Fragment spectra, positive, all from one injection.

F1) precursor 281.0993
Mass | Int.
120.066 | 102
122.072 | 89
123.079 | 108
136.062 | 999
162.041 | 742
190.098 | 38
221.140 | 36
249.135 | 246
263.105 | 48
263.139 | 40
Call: Main product ions: 162.041 C6H4N5O+, 136.062 C5H6N5+, 122.072 C6H8N3+, 120.066 C4H10NO3+. Ion C10H13N6O4+, likely [M+H]+ of C10H12N6O4; structure open. Retention 2.3 min.
Chance of each structure for C10H12N6O4 [M+H]+: 3-hydroxy-2-(7H-purin-6-ylcarbamoylamino)butanoic acid, CC(O)C(NC(=O)Nc1ncnc2nc[nH]c12)C(=O)O, p=47% | other, p=53%

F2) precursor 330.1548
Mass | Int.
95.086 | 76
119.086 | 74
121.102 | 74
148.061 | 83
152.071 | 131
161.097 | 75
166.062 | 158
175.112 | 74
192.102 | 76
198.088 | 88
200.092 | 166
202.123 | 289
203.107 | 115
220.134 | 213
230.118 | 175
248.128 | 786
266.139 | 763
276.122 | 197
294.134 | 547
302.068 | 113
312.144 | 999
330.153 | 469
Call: The ion is C15H24NO7+. Retention 2.4 min.

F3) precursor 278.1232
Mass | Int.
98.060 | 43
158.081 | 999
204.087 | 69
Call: Ion C11H20NO7+, likely [M+H]+ of C11H19NO7; structure open. Likely class: Carboxylic acids and derivatives. Retention 2.5 min.

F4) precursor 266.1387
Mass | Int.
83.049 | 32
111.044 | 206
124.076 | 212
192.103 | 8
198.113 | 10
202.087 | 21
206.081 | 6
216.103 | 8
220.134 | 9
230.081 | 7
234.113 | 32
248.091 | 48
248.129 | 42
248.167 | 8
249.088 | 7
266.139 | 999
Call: The ion is C14H20NO4+. Retention 2.5 min.

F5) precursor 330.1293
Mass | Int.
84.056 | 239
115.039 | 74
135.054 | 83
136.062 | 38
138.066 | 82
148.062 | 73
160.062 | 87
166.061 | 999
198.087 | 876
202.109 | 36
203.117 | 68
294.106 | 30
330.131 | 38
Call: Assigned ions: 198.087 C8H12N3O3+, 166.061 C7H8N3O2+, 138.066 C6H8N3O+, 84.056 C3H6N3+. Ion C13H20N3O7+, likely [M+H]+ of C13H19N3O7; structure open. Likely class: Pyrimidine nucleosides. Retention 2.6 min.
Chance of each structure for C13H19N3O7 [M+H]+: COC(=O)CCC(=O)c1ncn(C2OC(CO)C(O)C2O)c1N (in silico), p=12% | other, p=88%

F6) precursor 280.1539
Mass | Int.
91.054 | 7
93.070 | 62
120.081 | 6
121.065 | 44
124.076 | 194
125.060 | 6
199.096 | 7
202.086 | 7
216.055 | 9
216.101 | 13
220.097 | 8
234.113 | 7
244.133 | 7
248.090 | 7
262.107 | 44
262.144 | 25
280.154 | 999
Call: Best ion formula, uncertain: C15H22NO4+. Retention 2.6 min.

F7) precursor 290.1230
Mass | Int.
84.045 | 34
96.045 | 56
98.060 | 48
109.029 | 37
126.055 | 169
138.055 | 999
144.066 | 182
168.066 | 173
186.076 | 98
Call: The ion is C12H20NO7+. Likely class: Organooxygen compounds. Retention 2.6 min.

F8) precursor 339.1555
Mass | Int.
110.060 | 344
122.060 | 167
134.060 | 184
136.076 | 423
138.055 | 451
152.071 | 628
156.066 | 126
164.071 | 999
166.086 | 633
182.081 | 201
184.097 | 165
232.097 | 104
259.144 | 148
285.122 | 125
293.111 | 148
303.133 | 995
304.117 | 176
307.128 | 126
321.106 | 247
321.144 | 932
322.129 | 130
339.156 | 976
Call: The ion is C16H23N2O6+. Retention 2.6 min.

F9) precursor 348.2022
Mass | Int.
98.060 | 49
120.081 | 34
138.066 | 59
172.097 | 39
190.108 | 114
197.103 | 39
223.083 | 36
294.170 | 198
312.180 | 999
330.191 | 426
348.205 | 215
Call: Ion C16H30NO7+, likely [M+H]+ of C16H29NO7; structure open. Retention 2.7 min.

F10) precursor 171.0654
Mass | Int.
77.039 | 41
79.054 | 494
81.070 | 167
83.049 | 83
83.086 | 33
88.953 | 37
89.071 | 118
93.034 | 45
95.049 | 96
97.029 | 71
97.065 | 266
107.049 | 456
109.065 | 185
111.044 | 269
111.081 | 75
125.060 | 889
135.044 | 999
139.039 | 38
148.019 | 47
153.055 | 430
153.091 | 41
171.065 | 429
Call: Fragment formulas: 135.044 C8H7O2+, 125.060 C7H9O2+, 107.049 C7H7O+, 79.054 C6H7+. Ion C8H11O4+, likely [M+H]+ of C8H10O4; structure open. Retention 2.8 min.

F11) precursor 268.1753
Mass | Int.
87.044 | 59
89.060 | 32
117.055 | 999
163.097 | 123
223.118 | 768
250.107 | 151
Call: Ion C11H26NO6+, likely [M+NH4]+ of C11H22O6; structure open. Likely class: Carboxylic acids and derivatives. Retention 2.8 min.
Chance of each structure for C11H22O6 [M+NH4]+: methyl 2-[2-[2-(2-ethoxyethoxy)ethoxy]ethoxy]acetate, CCOCCOCCOCCOCC(=O)OC, p=11% | other, p=89%

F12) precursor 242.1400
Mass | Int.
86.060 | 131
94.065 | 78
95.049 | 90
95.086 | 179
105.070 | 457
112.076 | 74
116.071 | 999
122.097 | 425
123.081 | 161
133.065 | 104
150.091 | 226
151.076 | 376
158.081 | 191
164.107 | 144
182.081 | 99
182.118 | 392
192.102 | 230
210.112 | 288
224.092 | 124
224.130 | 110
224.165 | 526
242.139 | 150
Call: Assigned ions: 182.118 C10H16NO2+, 122.097 C8H12N+, 116.071 C5H10NO2+, 105.070 C8H9+. The ion is C12H20NO4+. Retention 2.8 min.

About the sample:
Organism: Pseudo-nitzschia hasleana
Acquired on: Q-Exactive
Material: culture dissolved organic matter
Extract: filtered (DOM)
Title: Pseudonitzschia Metabolomes
